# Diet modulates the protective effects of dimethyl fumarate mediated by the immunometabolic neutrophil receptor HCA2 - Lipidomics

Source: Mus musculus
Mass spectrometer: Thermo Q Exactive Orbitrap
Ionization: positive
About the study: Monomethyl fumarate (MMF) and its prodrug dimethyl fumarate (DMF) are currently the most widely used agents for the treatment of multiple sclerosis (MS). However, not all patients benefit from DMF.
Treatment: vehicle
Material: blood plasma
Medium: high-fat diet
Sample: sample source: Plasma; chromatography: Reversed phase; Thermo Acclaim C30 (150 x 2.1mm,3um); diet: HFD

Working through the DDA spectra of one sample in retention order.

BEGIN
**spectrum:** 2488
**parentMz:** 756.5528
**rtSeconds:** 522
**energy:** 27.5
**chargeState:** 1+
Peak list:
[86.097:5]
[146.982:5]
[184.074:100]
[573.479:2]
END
Likely formula C42H78NO8P ([M+H]+, ion C42H79NO8P+). Likely class: Glycerophospholipids. (p = 0.97).
Peak assignments: 86.097 C5H12N+; 184.074 C5H15NO4P+

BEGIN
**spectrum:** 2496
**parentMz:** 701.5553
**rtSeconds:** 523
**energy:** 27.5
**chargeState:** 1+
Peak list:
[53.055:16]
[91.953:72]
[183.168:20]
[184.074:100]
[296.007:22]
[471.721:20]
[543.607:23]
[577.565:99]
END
Fragments are those of a sphingomyelin. Mass fits SM 34:2;O2, C39H77N2O6P, as [M+H]+.
Peak assignments: 184.074 C5H15NO4P+

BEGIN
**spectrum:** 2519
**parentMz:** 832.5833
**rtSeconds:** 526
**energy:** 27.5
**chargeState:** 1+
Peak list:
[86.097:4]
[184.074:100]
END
Likely formula C48H82NO8P ([M+H]+, ion C48H83NO8P+). Likely class: Glycerophospholipids. (p = 1.00).
Peak assignments: 86.097 C5H12N+; 184.074 C5H15NO4P+

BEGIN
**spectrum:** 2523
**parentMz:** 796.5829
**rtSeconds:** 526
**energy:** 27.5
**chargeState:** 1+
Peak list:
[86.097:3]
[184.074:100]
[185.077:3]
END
The ion is C45H83NO8P+. Likely class: Glycerophospholipids. (p = 1.00).
Peak assignments: 184.074 C5H15NO4P+

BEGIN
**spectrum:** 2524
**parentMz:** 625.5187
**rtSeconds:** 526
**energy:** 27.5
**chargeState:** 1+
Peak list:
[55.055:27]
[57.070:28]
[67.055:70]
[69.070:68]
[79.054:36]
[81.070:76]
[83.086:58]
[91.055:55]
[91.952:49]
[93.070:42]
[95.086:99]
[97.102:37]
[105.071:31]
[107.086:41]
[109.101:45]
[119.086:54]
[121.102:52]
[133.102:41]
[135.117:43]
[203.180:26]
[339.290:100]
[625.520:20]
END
Likely formula C41H70O5 ([M+H-H2O]+, ion C41H69O4+). Likely class: Glycerolipids. (p = 0.91).
Peak assignments: 55.055 C4H7+; 57.070 C4H9+; 67.055 C5H7+; 69.070 C5H9+; 79.054 C6H7+; 81.070 C6H9+; 83.086 C6H11+; 91.055 C7H7+; 93.070 C7H9+; 95.086 C7H11+; 97.102 C7H13+; 105.071 C8H9+; 107.086 C8H11+; 109.101 C8H13+; 119.086 C9H11+; 121.102 C9H13+; 133.102 C10H13+; 135.117 C10H15+; 203.180 C15H23+; 339.290 C21H39O3+; 625.520 C41H69O4+ (precursor)

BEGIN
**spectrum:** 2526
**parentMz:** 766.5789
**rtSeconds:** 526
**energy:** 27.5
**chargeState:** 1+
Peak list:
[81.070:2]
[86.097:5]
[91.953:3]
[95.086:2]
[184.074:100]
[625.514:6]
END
The ion is C44H81NO7P+. Likely class: Glycerophospholipids. (p = 1.00).
Peak assignments: 86.097 C5H12N+; 184.074 C5H15NO4P+

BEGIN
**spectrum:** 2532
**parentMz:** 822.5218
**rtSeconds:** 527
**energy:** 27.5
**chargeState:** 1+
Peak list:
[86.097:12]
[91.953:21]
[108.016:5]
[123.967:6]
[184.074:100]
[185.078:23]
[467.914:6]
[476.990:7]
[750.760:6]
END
No confident match or formula.

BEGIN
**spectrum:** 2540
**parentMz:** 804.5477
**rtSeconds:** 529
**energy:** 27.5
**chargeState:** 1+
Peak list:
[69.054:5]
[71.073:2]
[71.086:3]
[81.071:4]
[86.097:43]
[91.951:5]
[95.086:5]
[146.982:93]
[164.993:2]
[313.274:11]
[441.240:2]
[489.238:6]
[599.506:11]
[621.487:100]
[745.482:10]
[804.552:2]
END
Likely formula C44H80NO8P ([M+Na]+, ion C44H80NNaO8P+). Likely class: Glycerophospholipids. (p = 0.92).
Peak assignments: 86.097 C5H12N+; 95.086 C7H11+; 146.982 C2H5NaO4P+; 313.274 C19H37O3+; 489.238 C25H39NaO6P+; 745.482 C41H71NaO8P+; 804.552 C44H80NNaO8P+ (precursor)

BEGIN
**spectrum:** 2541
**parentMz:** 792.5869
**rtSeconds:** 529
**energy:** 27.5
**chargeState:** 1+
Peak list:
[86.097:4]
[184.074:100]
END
[M+H]+ of PC O-38:6, C46H82NO7P (rule-based lipid annotation).
Peak assignments: 86.097 C5H12N+; 184.074 C5H15NO4P+

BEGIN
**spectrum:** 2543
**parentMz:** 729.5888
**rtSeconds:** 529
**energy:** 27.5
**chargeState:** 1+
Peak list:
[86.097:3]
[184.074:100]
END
Lipid SM 36:2;O2 (C41H81N2O6P, [M+H]+); chains and positions are not fixed. (p = 1.00).
Peak assignments: 184.074 C5H15NO4P+

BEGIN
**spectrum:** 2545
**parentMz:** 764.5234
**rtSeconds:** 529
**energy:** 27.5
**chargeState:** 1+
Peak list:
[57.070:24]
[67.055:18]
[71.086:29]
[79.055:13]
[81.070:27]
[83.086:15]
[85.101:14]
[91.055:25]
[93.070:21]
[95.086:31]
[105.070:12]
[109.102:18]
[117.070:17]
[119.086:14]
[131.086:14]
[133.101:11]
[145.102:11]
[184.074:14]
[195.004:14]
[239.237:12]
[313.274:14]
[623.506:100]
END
The ion is C43H75NO8P+. Likely class: Glycerophospholipids. (p = 1.00).
Peak assignments: 57.070 C4H9+; 67.055 C5H7+; 71.086 C5H11+; 79.055 C6H7+; 81.070 C6H9+; 83.086 C6H11+; 85.101 C6H13+; 91.055 C7H7+; 93.070 C7H9+; 95.086 C7H11+; 105.070 C8H9+; 109.102 C8H13+; 117.070 C9H9+; 119.086 C9H11+; 131.086 C10H11+; 133.101 C10H13+; 145.102 C11H13+; 184.074 C5H15NO4P+; 239.237 C16H31O+; 313.274 C19H37O3+; 623.506 C41H67O4+

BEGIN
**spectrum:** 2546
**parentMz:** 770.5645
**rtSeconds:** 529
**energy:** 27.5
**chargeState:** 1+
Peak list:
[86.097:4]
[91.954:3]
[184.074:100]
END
The ion is C43H81NO8P+. Likely class: Glycerophospholipids. (p = 0.99).
Peak assignments: 184.074 C5H15NO4P+

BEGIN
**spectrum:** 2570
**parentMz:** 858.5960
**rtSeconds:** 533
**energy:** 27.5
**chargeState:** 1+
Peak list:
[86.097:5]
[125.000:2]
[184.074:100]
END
Likely formula C50H84NO8P ([M+H]+, ion C50H85NO8P+). Likely class: Glycerophospholipids. (p = 0.99).
Peak assignments: 86.097 C5H12N+; 184.074 C5H15NO4P+

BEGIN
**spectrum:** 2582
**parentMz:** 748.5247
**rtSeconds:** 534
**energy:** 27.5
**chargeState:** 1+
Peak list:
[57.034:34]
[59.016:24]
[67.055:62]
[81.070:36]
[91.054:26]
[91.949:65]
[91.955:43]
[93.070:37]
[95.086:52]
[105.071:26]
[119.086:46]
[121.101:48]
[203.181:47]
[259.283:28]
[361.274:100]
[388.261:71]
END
The ion is C43H75NO7P+. Likely class: Glycerophospholipids. (p = 1.00).
Peak assignments: 57.034 C3H5O+; 67.055 C5H7+; 81.070 C6H9+; 91.054 C7H7+; 93.070 C7H9+; 95.086 C7H11+; 105.071 C8H9+; 119.086 C9H11+; 121.101 C9H13+; 203.181 C15H23+; 361.274 C23H37O3+

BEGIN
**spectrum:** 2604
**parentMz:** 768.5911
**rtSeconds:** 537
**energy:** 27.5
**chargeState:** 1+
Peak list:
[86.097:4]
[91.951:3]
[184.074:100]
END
[M+H]+ of PC O-36:4, C44H82NO7P (rule-based lipid annotation).
Peak assignments: 184.074 C5H15NO4P+

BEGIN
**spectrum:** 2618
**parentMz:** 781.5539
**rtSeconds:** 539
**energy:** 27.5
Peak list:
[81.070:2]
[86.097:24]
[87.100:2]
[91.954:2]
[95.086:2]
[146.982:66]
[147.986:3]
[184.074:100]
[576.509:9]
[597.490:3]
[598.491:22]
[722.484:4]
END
No annotation.

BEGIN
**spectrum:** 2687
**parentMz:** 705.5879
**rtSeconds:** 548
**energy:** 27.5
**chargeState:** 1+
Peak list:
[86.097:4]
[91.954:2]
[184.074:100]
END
[M+H]+ of SM 34:0;O2, C39H81N2O6P (rule-based lipid annotation). Sum composition; the individual chains are not resolved.
Peak assignments: 184.074 C5H15NO4P+

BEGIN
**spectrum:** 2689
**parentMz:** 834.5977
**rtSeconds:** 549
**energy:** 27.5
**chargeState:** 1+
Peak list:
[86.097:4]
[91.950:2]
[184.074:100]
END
Likely formula C48H84NO8P ([M+H]+, ion C48H85NO8P+). (p = 1.00).
Peak assignments: 184.074 C5H15NO4P+

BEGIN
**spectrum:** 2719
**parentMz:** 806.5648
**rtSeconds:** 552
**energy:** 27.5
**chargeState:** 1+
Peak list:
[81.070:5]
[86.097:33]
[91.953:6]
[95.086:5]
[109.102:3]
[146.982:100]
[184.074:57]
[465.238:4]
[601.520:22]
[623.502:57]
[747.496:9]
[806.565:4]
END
Lipid PC 36:3 (C44H82NO8P, [M+Na]+); chains and positions are not fixed. This ion alone may not settle the call. (p = 0.93).
Peak assignments: 81.070 C6H9+; 86.097 C5H12N+; 95.086 C7H11+; 146.982 C2H5NaO4P+; 747.496 C41H73NaO8P+; 806.565 C44H82NNaO8P+ (precursor)

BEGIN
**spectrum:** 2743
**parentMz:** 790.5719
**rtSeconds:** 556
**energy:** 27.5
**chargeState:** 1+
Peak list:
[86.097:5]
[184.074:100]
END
Lipid PC O-38:7 (C46H80NO7P, [M+H]+); chains and positions are not fixed. (p = 0.91).
Peak assignments: 86.097 C5H12N+; 184.074 C5H15NO4P+

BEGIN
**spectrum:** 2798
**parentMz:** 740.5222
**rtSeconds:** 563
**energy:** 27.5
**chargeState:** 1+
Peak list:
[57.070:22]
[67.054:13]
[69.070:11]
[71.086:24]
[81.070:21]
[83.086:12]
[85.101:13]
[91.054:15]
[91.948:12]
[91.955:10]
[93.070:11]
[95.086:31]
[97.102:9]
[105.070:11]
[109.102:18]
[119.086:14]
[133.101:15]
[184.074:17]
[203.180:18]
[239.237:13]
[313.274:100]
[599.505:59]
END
The ion is C41H75NO8P+. Likely class: Glycerophospholipids. (p = 1.00).
Peak assignments: 57.070 C4H9+; 67.054 C5H7+; 69.070 C5H9+; 71.086 C5H11+; 81.070 C6H9+; 83.086 C6H11+; 85.101 C6H13+; 91.054 C7H7+; 93.070 C7H9+; 95.086 C7H11+; 97.102 C7H13+; 105.070 C8H9+; 109.102 C8H13+; 119.086 C9H11+; 133.101 C10H13+; 184.074 C5H15NO4P+; 203.180 C15H23+; 239.237 C16H31O+; 313.274 C19H37O3+; 599.505 C39H67O4+

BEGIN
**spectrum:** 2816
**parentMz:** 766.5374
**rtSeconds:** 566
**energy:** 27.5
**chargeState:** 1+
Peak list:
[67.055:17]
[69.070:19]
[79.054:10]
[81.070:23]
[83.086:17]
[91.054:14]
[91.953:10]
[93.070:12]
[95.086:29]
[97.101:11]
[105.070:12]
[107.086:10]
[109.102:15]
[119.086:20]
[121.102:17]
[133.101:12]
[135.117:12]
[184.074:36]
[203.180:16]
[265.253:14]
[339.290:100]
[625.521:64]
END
The ion is C43H77NO8P+. Likely class: Glycerophospholipids. (p = 1.00).
Peak assignments: 67.055 C5H7+; 69.070 C5H9+; 79.054 C6H7+; 81.070 C6H9+; 83.086 C6H11+; 91.054 C7H7+; 93.070 C7H9+; 95.086 C7H11+; 97.101 C7H13+; 105.070 C8H9+; 107.086 C8H11+; 109.102 C8H13+; 119.086 C9H11+; 121.102 C9H13+; 133.101 C10H13+; 135.117 C10H15+; 184.074 C5H15NO4P+; 203.180 C15H23+; 265.253 C18H33O+; 339.290 C21H39O3+; 625.521 C41H69O4+

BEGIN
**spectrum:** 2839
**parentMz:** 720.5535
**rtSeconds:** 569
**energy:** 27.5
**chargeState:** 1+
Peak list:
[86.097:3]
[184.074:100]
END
The ion is C39H79NO8P+. Likely class: Glycerophospholipids. (p = 1.00).
Peak assignments: 184.074 C5H15NO4P+

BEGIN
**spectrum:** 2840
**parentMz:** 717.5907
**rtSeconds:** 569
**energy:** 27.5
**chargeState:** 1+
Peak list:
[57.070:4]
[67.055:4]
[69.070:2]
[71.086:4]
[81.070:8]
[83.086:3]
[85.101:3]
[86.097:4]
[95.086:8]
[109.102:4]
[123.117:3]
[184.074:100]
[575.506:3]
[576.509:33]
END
sphingomyelin; SM 35:1;O2; C40H81N2O6P; [M+H]+.
Peak assignments: 57.070 C4H9+; 81.070 C6H9+; 95.086 C7H11+; 184.074 C5H15NO4P+

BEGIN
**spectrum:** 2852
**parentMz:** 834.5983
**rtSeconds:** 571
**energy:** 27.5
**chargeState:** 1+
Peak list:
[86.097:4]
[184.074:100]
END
Likely formula C48H84NO8P ([M+H]+, ion C48H85NO8P+). Likely class: Glycerophospholipids. (p = 1.00).
Peak assignments: 86.097 C5H12N+; 184.074 C5H15NO4P+
